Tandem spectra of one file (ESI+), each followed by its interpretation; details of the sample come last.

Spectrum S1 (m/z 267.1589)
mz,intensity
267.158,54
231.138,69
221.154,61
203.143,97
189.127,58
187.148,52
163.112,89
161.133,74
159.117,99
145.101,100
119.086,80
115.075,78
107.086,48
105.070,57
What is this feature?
Ion formula C15H23O4+; adduct and structure open. It comes off at 2.9 min.
Annotated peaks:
- 105.070 = C8H9+
- 107.086 = C8H11+
- 115.075 = C6H11O2+
- 119.086 = C9H11+
- 145.101 = C11H13+
- 159.117 = C12H15+
- 161.133 = C12H17+
- 163.112 = C11H15O+
- 187.148 = C14H19+ (CH4O4 lost)
- 189.127 = C13H17O+ (C2H6O3 lost)
- 203.143 = C14H19O+ (CH2O2 + H2O lost)
- 221.154 = C14H21O2+ (CH2O2 lost)
- 231.138 = C15H19O2+ (2 H2O lost)
- 267.158 = C15H23O4+ precursor

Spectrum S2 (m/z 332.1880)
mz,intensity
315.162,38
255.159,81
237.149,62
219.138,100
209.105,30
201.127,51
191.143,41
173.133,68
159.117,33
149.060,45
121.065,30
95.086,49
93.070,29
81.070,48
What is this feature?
Ion formula C16H30NO4S+; adduct and structure open. It comes off at 3.8 min.
Annotated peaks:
- 81.070 = C6H9+
- 93.070 = C7H9+
- 95.086 = C7H11+
- 121.065 = C8H9O+
- 149.060 = C9H9O2+
- 159.117 = C12H15+
- 173.133 = C13H17+
- 191.143 = C13H19O+
- 201.127 = C14H17O+
- 219.138 = C14H19O2+
- 237.149 = C14H21O3+ (C2H9NOS lost)
- 255.159 = C14H23O4+ (C2H7NS lost)
- 315.162 = C16H27O4S+ (NH3 lost)

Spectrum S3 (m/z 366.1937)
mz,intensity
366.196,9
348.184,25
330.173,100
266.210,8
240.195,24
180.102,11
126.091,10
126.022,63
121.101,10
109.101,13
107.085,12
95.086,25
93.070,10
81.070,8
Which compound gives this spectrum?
Ion C16H32NO6S+, likely [M+H]+ of C16H31NO6S; structure open. Likely class: Fatty Acyls. It comes off at 4.1 min.
Annotated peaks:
- 81.070 = C6H9+
- 93.070 = C7H9+
- 95.086 = C7H11+
- 107.085 = C8H11+
- 109.101 = C8H13+
- 121.101 = C9H13+
- 126.022 = C2H8NO3S+
- 126.091 = C7H12NO+
- 180.102 = C10H14NO2+
- 240.195 = C14H26NO2+
- 266.210 = C16H28NO2+ (H4O4S lost)
- 330.173 = C16H28NO4S+ (2 H2O lost)
- 348.184 = C16H30NO5S+ (H2O lost)
- 366.196 = C16H32NO6S+ precursor
Possible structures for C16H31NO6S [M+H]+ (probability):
- O=C(O)CCCCCCCCCCCCC(=O)NCCS(=O)(=O)O (in silico) (18%)
- not listed (82%)

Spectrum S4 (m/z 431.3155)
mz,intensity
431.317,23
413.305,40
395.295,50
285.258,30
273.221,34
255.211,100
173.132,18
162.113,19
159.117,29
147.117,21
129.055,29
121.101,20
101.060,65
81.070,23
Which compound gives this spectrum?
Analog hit: Tigogenin | CC1CCC2(OC1)OC1CC3C4CCC5CC(O)CCC5(C)C4CCC3(C)C1C2C | [M+H-H2O]+ | delta +31.9898 | +O2. 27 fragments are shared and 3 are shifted. That gives C27H43O4+. Treat the relationship as a lead only. It comes off at 4.1 min.
Annotated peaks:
- 81.070 = C6H9+
- 101.060 = C5H9O2+
- 121.101 = C9H13+
- 129.055 = C6H9O3+
- 147.117 = C11H15+
- 159.117 = C12H15+
- 173.132 = C13H17+
- 255.211 = C19H27+
- 285.258 = C21H33+
- 413.305 = C27H41O3+ (H2O lost)
- 431.317 = C27H43O4+ precursor

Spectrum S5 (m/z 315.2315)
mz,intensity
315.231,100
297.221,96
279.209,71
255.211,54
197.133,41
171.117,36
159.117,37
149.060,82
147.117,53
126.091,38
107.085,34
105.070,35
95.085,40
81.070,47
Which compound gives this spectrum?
Ion formula C21H31O2+; adduct and structure open. It comes off at 3.5 min.
Annotated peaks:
- 81.070 = C6H9+
- 95.085 = C7H11+
- 105.070 = C8H9+
- 107.085 = C8H11+
- 147.117 = C11H15+
- 149.060 = C9H9O2+
- 159.117 = C12H15+
- 171.117 = C13H15+
- 197.133 = C15H17+
- 255.211 = C19H27+ (C2H4O2 lost)
- 297.221 = C21H29O+ (H2O lost)
- 315.231 = C21H31O2+ precursor
Possible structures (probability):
- 17alpha-hydroxypregnenolone, CC(=O)C1(O)CCC2C3CC=C4CC(O)CCC4(C)C3CCC21C as [M+H-H2O]+ (27%)
- 16-Dehydropregnenolone, CC(=O)C1=CCC2C3CC=C4CC(O)CCC4(C)C3CCC12C as [M+H]+ (21%)
- CC(=O)C1CCC2C3CC=C4CC(O)CCC4(C)C3CC(O)C12C as [M+H-H2O]+ (7%)
- CC(=O)C1=CCC2C3C(O)CC4CC(O)CCC4(C)C3CCC12C as [M+H-H2O]+ (6%)
- 16alpha-hydroxypregnenolone, CC(=O)C1C(O)CC2C3CC=C4CC(O)CCC4(C)C3CCC21C as [M+H-H2O]+ (5%)
- not listed (34%)

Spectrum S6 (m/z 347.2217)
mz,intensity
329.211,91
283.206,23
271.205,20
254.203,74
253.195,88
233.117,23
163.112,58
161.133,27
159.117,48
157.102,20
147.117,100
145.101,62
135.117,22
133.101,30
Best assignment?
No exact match. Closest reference: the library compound, CC1(C(=O)O)CCCC2(C)C1CCC13CC(CCC21)C1(CO)OC31 ([M+H-H2O]+ 317.2111), shifted by +30.0106 (+CH2O). (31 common, 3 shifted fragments) Ion formula C21H31O4+. The scaffold is a hypothesis. It comes off at 3.5 min.
Annotated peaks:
- 133.101 = C10H13+
- 135.117 = C10H15+
- 145.101 = C11H13+
- 147.117 = C11H15+
- 157.102 = C12H13+
- 159.117 = C12H15+
- 163.112 = C11H15O+
- 253.195 = C19H25+ (C2H6O4 lost)
- 254.203 = C19H26+•
- 271.205 = C19H27O+ (C2H4O3 lost)
- 283.206 = C20H27O+ (CH2O2 + H2O lost)
- 329.211 = C21H29O3+ (H2O lost)

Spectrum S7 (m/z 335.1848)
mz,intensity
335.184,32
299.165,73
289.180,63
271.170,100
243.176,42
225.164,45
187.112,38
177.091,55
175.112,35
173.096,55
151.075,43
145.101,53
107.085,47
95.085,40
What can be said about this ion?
Ion formula probably C19H27O5+. It comes off at 4.6 min.
Annotated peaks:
- 95.085 = C7H11+
- 107.085 = C8H11+
- 145.101 = C11H13+
- 151.075 = C9H11O2+
- 173.096 = C12H13O+
- 175.112 = C12H15O+
- 177.091 = C11H13O2+
- 187.112 = C13H15O+
- 225.164 = C17H21+
- 243.176 = C17H23O+ (C2H4O4 lost)
- 271.170 = C18H23O2+ (CH2O2 + H2O lost)
- 289.180 = C18H25O3+ (CH2O2 lost)
- 299.165 = C19H23O3+ (2 H2O lost)
- 335.184 = C19H27O5+ precursor

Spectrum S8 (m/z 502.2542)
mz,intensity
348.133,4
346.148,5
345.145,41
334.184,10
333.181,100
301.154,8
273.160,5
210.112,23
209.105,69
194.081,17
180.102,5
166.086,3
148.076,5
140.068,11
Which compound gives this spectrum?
No confident match or formula. It comes off at 3.7 min.

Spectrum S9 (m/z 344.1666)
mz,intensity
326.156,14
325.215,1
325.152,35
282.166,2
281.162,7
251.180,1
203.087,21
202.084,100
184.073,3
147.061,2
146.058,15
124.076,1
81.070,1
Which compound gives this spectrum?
Not annotated. It comes off at 3.5 min.

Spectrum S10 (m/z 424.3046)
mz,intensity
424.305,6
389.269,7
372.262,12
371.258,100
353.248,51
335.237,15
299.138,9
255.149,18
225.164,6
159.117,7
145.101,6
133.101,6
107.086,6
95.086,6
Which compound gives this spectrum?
Formula C24H38O5, ion [M+NH4]+. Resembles 3-Dehydrocholic acid (CC(CCC(=O)O)C1CCC2C3C(O)CC4CC(=O)CCC4(C)C3CC(O)C12C) but not peak for peak; possibly an isomer. Class: Steroids and steroid derivatives. It comes off at 4.2 min.
Annotated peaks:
- 95.086 = C7H11+
- 107.086 = C8H11+
- 133.101 = C10H13+
- 145.101 = C11H13+
- 159.117 = C12H15+
- 335.237 = C24H31O+ (H11NO4 lost)
- 353.248 = C24H33O2+ (H9NO3 lost)
- 371.258 = C24H35O3+ (2 H2O + NH3 lost)
- 424.305 = C24H42NO5+ precursor

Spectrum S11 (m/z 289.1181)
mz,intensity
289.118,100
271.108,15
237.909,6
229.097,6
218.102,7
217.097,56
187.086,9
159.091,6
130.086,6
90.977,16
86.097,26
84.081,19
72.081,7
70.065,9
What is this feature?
Ion formula C15H17N2O4+; adduct and structure open. It comes off at 2.5 min.
Annotated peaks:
- 70.065 = C4H8N+
- 72.081 = C4H10N+
- 84.081 = C5H10N+
- 86.097 = C5H12N+
- 130.086 = C6H12NO2+
- 159.091 = C10H11N2+
- 187.086 = C11H11N2O+
- 217.097 = C12H13N2O2+ (C3H4O2 lost)
- 229.097 = C13H13N2O2+ (C2H4O2 lost)
- 271.108 = C15H15N2O3+ (H2O lost)
- 289.118 = C15H17N2O4+ precursor

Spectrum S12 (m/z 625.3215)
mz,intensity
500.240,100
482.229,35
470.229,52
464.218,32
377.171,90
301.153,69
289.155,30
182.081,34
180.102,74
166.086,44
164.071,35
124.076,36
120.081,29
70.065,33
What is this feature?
Ion C33H45N4O8+, likely [M+H]+ of C33H44N4O8; structure open. Likely class: Tetrapyrroles and derivatives. It comes off at 4.2 min.
Annotated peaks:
- 70.065 = C4H8N+
- 120.081 = C8H10N+
- 124.076 = C7H10NO+
- 164.071 = C9H10NO2+
- 166.086 = C9H12NO2+
- 180.102 = C10H14NO2+
- 182.081 = C9H12NO3+
- 289.155 = C16H21N2O3+
- 301.153 = C14H23NO6+•
- 377.171 = C19H25N2O6+
- 464.218 = C26H30N3O5+
- 470.229 = C25H32N3O6+
- 482.229 = C26H32N3O6+
- 500.240 = C26H34N3O7+

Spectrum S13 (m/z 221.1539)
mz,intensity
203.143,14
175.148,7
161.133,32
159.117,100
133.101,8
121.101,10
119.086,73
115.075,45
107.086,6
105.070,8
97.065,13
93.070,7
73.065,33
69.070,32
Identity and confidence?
Ion formula C14H21O2+; adduct and structure open. It comes off at 2.9 min.
Annotated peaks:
- 69.070 = C5H9+
- 73.065 = C4H9O+
- 93.070 = C7H9+
- 97.065 = C6H9O+
- 105.070 = C8H9+
- 107.086 = C8H11+
- 115.075 = C6H11O2+
- 119.086 = C9H11+
- 121.101 = C9H13+
- 133.101 = C10H13+ (C4H8O2 lost)
- 159.117 = C12H15+ (C2H6O2 lost)
- 161.133 = C12H17+ (C2H4O2 lost)
- 175.148 = C13H19+ (CH2O2 lost)
- 203.143 = C14H19O+ (H2O lost)

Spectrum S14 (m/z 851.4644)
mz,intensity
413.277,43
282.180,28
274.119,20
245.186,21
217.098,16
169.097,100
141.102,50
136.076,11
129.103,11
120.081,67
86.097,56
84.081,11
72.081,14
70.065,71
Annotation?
Ion formula C43H63N8O10+; adduct and structure open. It comes off at 4.0 min.
Annotated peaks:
- 70.065 = C4H8N+
- 72.081 = C4H10N+
- 84.081 = C5H10N+
- 86.097 = C5H12N+
- 120.081 = C8H10N+
- 129.103 = C6H13N2O+
- 136.076 = C8H10NO+
- 141.102 = C7H13N2O+
- 169.097 = C8H13N2O2+
- 217.098 = C12H13N2O2+
- 245.186 = C12H25N2O3+
- 274.119 = C14H16N3O3+

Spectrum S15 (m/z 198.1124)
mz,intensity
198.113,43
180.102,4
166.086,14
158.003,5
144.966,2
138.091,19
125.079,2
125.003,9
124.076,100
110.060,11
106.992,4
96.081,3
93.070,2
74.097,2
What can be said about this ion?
Ion C10H16NO3+, likely [M+H]+ of C10H15NO3; structure open. It comes off at 3.0 min.
Annotated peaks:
- 110.060 = C6H8NO+ (C4H8O2 lost)
- 124.076 = C7H10NO+ (C3H6O2 lost)
- 138.091 = C8H12NO+ (C2H4O2 lost)
- 166.086 = C9H12NO2+ (CH4O lost)
- 198.113 = C10H16NO3+ precursor

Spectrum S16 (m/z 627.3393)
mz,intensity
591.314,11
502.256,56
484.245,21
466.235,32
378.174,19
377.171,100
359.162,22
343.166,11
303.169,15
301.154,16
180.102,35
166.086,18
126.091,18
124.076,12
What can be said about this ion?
Ion C33H47N4O8+, likely [M+H]+ of C33H46N4O8; structure open. Likely class: Tetrapyrroles and derivatives. It comes off at 4.2 min.
Annotated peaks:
- 124.076 = C7H10NO+
- 126.091 = C7H12NO+
- 166.086 = C9H12NO2+
- 180.102 = C10H14NO2+
- 301.154 = C17H21N2O3+
- 343.166 = C19H23N2O4+
- 359.162 = C19H23N2O5+
- 377.171 = C19H25N2O6+
- 466.235 = C26H32N3O5+
- 484.245 = C26H34N3O6+
- 502.256 = C26H36N3O7+

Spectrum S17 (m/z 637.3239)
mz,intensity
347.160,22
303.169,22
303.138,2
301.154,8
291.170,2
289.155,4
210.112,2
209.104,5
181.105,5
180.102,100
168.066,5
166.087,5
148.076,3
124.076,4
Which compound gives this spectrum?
No confident match or formula. It comes off at 4.3 min.

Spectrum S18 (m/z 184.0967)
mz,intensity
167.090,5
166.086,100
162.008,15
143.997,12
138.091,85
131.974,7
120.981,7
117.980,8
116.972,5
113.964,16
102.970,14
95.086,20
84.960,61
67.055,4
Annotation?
Ion C9H14NO3+, likely [M+H]+ of C9H13NO3; structure open. It comes off at 3.3 min.
Annotated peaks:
- 67.055 = C5H7+
- 95.086 = C7H11+ (C2H3NO3 lost)
- 138.091 = C8H12NO+ (CH2O2 lost)
- 166.086 = C9H12NO2+ (H2O lost)

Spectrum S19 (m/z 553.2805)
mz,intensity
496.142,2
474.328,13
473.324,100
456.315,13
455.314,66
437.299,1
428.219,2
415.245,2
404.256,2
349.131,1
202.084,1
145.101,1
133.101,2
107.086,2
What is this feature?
Ion C27H46NaO8S+, likely [M+Na]+ of C27H46O8S; structure open. Likely class: Steroids and steroid derivatives. It comes off at 4.3 min.
Annotated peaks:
- 455.314 = C27H44NaO4+ (H2O4S lost)
- 473.324 = C27H46NaO5+ (SO3 lost)

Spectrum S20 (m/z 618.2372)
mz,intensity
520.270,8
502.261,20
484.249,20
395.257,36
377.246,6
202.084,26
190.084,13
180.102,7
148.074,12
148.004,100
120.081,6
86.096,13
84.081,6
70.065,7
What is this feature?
Ion C26H45NNaO10S2+, likely [M+Na]+ of C26H45NO10S2; structure open. Likely class: Steroids and steroid derivatives. It comes off at 4.1 min.
Annotated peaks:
- 70.065 = C4H8N+
- 84.081 = C5H10N+
- 86.096 = C5H12N+
- 120.081 = C8H10N+
- 148.074 = C7H11NNaO+
- 180.102 = C10H14NO2+
- 190.084 = C9H13NNaO2+
- 202.084 = C10H13NNaO2+
- 502.261 = C22H41NNaO10+
- 520.270 = C26H43NNaO6S+ (H2O4S lost)
Possible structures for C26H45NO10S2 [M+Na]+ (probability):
- 3-Sulfocholyltaurine, CC(CCC(=O)NCCS(=O)(=O)O)C1CCC2C3C(O)CC4CC(OS(=O)(=O)O)CCC4(C)C3CC(O)C12C (6%)
- CC(CCC(=O)NCCS(=O)(=O)O)C1CCC2C3C(OS(=O)(=O)O)CC4CC(O)CCC4(C)C3CC(O)C12C (4%)
- not listed (90%)

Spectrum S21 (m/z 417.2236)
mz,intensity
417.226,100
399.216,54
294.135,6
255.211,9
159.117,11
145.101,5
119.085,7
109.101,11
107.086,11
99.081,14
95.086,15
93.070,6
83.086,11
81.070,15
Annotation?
Ion C22H34NaO6+, likely [M+Na]+ of C22H34O6; structure open. It comes off at 3.9 min.
Annotated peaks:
- 81.070 = C6H9+
- 83.086 = C6H11+
- 93.070 = C7H9+
- 95.086 = C7H11+
- 99.081 = C6H11O+
- 107.086 = C8H11+
- 109.101 = C8H13+
- 119.085 = C9H11+
- 145.101 = C11H13+
- 159.117 = C12H15+
- 255.211 = C19H27+
- 399.216 = C22H32NaO5+ (H2O lost)
- 417.226 = C22H34NaO6+ precursor

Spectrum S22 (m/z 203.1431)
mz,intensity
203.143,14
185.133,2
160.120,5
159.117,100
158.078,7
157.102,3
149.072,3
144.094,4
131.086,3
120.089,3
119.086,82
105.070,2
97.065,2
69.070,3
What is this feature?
Ion formula C14H19O+; adduct and structure open. It comes off at 2.9 min.
Annotated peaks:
- 119.086 = C9H11+ (C5H8O lost)
- 159.117 = C12H15+ (C2H4O lost)
- 203.143 = C14H19O+ precursor

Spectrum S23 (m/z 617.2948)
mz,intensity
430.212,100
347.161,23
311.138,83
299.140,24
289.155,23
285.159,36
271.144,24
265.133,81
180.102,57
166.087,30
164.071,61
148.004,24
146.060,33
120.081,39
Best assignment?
Ion C34H41N4O7+, likely [M+H]+ of C34H40N4O7; structure open. It comes off at 4.7 min.
Annotated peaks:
- 120.081 = C8H10N+
- 146.060 = C9H8NO+
- 164.071 = C9H10NO2+
- 166.087 = C9H12NO2+
- 180.102 = C10H14NO2+
- 265.133 = C17H17N2O+
- 271.144 = C16H19N2O2+
- 285.159 = C17H21N2O2+
- 289.155 = C16H21N2O3+
- 299.140 = C17H19N2O3+
- 311.138 = C18H19N2O3+
- 347.161 = C18H23N2O5+
- 430.212 = C26H28N3O3+
Possible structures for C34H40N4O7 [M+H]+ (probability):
- C=CC1=C(C)C(Cc2[nH]c(C3c4[nH]c(Cc5[nH]c(C=O)c(C)c5CC)c(C)c4C(O)C3C(=O)O)c(CCC(=O)O)c2C)NC1=O (in silico) (11%)
- not listed (89%)

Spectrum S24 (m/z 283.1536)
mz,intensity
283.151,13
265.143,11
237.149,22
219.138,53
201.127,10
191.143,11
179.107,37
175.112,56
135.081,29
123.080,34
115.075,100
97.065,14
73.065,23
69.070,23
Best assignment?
Ion formula C15H23O5+; adduct and structure open. It comes off at 2.9 min.
Annotated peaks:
- 69.070 = C5H9+
- 73.065 = C4H9O+
- 97.065 = C6H9O+
- 115.075 = C6H11O2+
- 123.080 = C8H11O+
- 135.081 = C9H11O+
- 175.112 = C12H15O+
- 179.107 = C11H15O2+
- 191.143 = C13H19O+ (C2H4O4 lost)
- 201.127 = C14H17O+ (CH6O4 lost)
- 219.138 = C14H19O2+ (CH2O2 + H2O lost)
- 237.149 = C14H21O3+ (CH2O2 lost)
- 265.143 = C15H21O4+ (H2O lost)
- 283.151 = C15H23O5+ precursor

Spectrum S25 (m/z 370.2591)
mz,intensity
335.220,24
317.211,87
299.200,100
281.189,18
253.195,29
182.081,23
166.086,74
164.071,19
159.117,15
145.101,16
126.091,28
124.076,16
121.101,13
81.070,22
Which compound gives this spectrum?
Ion formula C20H36NO5+; adduct and structure open. It comes off at 3.4 min.
Annotated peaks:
- 81.070 = C6H9+
- 121.101 = C9H13+
- 145.101 = C11H13+
- 159.117 = C12H15+
- 164.071 = C9H10NO2+
- 166.086 = C9H12NO2+
- 182.081 = C9H12NO3+
- 253.195 = C19H25+
- 299.200 = C20H27O2+ (H9NO3 lost)
- 317.211 = C20H29O3+ (2 H2O + NH3 lost)

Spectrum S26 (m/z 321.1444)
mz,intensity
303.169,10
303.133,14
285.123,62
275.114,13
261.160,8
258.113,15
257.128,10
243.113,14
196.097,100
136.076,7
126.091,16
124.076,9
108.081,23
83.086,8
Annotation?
Ion formula probably C16H21N2O5+. It comes off at 3.2 min.
Annotated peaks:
- 83.086 = C6H11+
- 108.081 = C7H10N+
- 124.076 = C7H10NO+
- 126.091 = C7H12NO+
- 136.076 = C8H10NO+
- 196.097 = C10H14NO3+
- 243.113 = C14H15N2O2+ (C2H6O3 lost)
- 257.128 = C15H17N2O2+ (CH2O2 + H2O lost)
- 258.113 = C15H16NO3+ (CH5NO2 lost)
- 285.123 = C16H17N2O3+ (2 H2O lost)
- 303.133 = C16H19N2O4+ (H2O lost)

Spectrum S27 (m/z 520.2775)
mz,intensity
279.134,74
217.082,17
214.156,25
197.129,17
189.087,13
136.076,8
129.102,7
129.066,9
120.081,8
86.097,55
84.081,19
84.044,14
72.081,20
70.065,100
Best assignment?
Ion formula C25H38N5O7+; adduct and structure open. It comes off at 2.6 min.
Annotated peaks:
- 70.065 = C4H8N+
- 72.081 = C4H10N+
- 84.044 = C4H6NO+
- 84.081 = C5H10N+
- 86.097 = C5H12N+
- 120.081 = C8H10N+
- 129.066 = C5H9N2O2+
- 129.102 = C6H13N2O+
- 136.076 = C8H10NO+
- 189.087 = C7H13N2O4+
- 197.129 = C10H17N2O2+
- 214.156 = C10H20N3O2+
- 217.082 = C8H13N2O5+
- 279.134 = C14H19N2O4+

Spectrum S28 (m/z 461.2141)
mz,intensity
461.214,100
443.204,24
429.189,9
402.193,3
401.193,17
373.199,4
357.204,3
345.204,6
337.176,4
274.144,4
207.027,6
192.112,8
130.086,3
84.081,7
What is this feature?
Formula only (level 4): C21H28N6O6, [M+H]+. It comes off at 4.7 min.
Annotated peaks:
- 84.081 = C5H10N+
- 130.086 = C6H12NO2+
- 192.112 = C8H12N6+•
- 274.144 = C16H20NO3+
- 345.204 = C17H25N6O2+
- 357.204 = C18H25N6O2+
- 373.199 = C18H25N6O3+ (C3H4O3 lost)
- 401.193 = C19H25N6O4+ (C2H4O2 lost)
- 429.189 = C20H25N6O5+ (CH4O lost)
- 443.204 = C21H27N6O5+ (H2O lost)
- 461.214 = C21H29N6O6+ precursor

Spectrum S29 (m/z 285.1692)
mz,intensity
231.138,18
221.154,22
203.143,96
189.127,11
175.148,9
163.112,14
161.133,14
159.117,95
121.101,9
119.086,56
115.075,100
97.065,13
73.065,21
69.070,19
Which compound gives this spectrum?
Ion formula C15H25O5+; adduct and structure open. It comes off at 2.9 min.
Annotated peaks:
- 69.070 = C5H9+
- 73.065 = C4H9O+
- 97.065 = C6H9O+
- 115.075 = C6H11O2+
- 119.086 = C9H11+
- 121.101 = C9H13+
- 159.117 = C12H15+
- 161.133 = C12H17+
- 163.112 = C11H15O+
- 175.148 = C13H19+
- 189.127 = C13H17O+ (C2H8O4 lost)
- 203.143 = C14H19O+ (CH6O4 lost)
- 221.154 = C14H21O2+ (CH2O2 + H2O lost)
- 231.138 = C15H19O2+ (3 H2O lost)

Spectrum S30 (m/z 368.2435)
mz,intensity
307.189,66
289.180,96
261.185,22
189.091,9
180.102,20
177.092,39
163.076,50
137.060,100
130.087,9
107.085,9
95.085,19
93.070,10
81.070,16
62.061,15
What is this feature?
Ion formula probably C20H34NO5+. Another ion of the same compound would help confirm this. It comes off at 3.9 min.
Annotated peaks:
- 62.061 = C2H8NO+
- 81.070 = C6H9+
- 93.070 = C7H9+
- 95.085 = C7H11+
- 107.085 = C8H11+
- 130.087 = C6H12NO2+
- 137.060 = C8H9O2+
- 163.076 = C10H11O2+
- 177.092 = C11H13O2+
- 180.102 = C10H14NO2+
- 189.091 = C12H13O2+
- 261.185 = C17H25O2+
- 289.180 = C18H25O3+ (C2H9NO2 lost)
- 307.189 = C18H27O4+ (C2H7NO lost)

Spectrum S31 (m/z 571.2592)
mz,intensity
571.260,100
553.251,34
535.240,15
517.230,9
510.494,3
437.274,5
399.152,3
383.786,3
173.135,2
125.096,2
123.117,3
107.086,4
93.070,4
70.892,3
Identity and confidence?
Formula C24H42O15 ([M+H]+), rings plus double bonds: 4. No structure assigned. It comes off at 4.4 min.
Annotated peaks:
- 93.070 = C7H9+
- 107.086 = C8H11+
- 123.117 = C9H15+
- 125.096 = C8H13O+
- 399.152 = C15H27O12+
- 437.274 = C21H41O9+
- 517.230 = C24H37O12+ (3 H2O lost)
- 535.240 = C24H39O13+ (2 H2O lost)
- 553.251 = C24H41O14+ (H2O lost)
- 571.260 = C24H43O15+ precursor

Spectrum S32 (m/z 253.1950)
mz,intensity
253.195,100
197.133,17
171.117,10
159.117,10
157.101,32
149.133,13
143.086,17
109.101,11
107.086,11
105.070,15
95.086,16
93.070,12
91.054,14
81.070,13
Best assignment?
Ion formula C19H25+; adduct and structure open. It comes off at 3.6 min.
Annotated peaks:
- 81.070 = C6H9+
- 91.054 = C7H7+
- 93.070 = C7H9+
- 95.086 = C7H11+
- 105.070 = C8H9+
- 107.086 = C8H11+
- 109.101 = C8H13+
- 143.086 = C11H11+
- 149.133 = C11H17+
- 157.101 = C12H13+ (C7H12 lost)
- 159.117 = C12H15+ (C7H10 lost)
- 171.117 = C13H15+ (C6H10 lost)
- 197.133 = C15H17+ (C4H8 lost)
- 253.195 = C19H25+ precursor

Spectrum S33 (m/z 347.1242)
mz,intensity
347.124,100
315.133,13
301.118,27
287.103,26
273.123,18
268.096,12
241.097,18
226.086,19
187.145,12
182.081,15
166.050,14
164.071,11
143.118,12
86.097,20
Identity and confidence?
Ion C17H19N2O6+, likely [M+H]+ of C17H18N2O6; structure open. It comes off at 2.6 min.
Annotated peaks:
- 86.097 = C5H12N+
- 164.071 = C9H10NO2+
- 166.050 = C8H8NO3+
- 182.081 = C9H12NO3+
- 226.086 = C14H12NO2+
- 241.097 = C14H13N2O2+
- 268.096 = C16H14NO3+ (CH5NO3 lost)
- 273.123 = C15H17N2O3+ (C2H2O3 lost)
- 287.103 = C15H15N2O4+ (C2H4O2 lost)
- 301.118 = C16H17N2O4+ (CH2O2 lost)
- 347.124 = C17H19N2O6+ precursor
Possible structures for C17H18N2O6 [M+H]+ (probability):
- O=Cc1cc(CCC(=O)O)c(Cc2[nH]c(C=O)cc2CCC(=O)O)[nH]1 (18%)
- Cc1c(C=O)[nH]c(Cc2[nH]c(C=O)c(C)c2C(=O)O)c1CCC(=O)O (in silico) (4%)
- not listed (78%)
